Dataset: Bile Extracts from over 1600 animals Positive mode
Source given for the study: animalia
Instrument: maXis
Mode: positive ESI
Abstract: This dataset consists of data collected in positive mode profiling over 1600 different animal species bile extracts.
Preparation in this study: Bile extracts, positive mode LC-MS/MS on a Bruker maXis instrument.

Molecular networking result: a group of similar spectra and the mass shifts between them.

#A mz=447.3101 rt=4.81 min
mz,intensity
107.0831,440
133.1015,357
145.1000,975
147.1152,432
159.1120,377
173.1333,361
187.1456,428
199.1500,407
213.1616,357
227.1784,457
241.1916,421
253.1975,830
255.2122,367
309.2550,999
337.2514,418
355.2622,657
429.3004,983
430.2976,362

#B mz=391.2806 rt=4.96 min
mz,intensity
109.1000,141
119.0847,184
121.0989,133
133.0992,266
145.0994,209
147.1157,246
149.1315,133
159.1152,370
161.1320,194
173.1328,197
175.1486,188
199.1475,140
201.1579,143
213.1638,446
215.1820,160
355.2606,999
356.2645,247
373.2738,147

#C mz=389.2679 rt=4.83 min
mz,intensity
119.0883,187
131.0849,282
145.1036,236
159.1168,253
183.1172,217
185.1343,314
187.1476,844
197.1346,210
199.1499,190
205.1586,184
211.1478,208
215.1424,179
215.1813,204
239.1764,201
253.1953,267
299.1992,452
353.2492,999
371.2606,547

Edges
A = B +C3H4O (56.0295)
B = C +H2 (2.0127)

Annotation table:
B: C24H40O5, seen as [M+H-H2O]+. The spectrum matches cholic acid, CC(CCC(=O)O)C1CCC2C3C(O)CC4CC(O)CCC4(C)C3CC(O)C12C (MSI level 2). Ambiguous: Muricholic acid (CC(CCC(=O)O)C1CCC2C3C(O)C(O)C4CC(O)CCC4(C)C3CCC12C) fits too. Compound class: Steroids and steroid derivatives.
A: Level 3: related to the [M+H-2H2O]+ ion of Varanic acid, CC(CCC(O)C(C)C(=O)O)C1CCC2C3C(O)CC4CC(O)CCC4(C)C3CC(O)C12C, with +O (+15.9949 Da). That gives C27H43O5+. The scaffold is a hypothesis.
C: Tentative composition C24H37O4+.
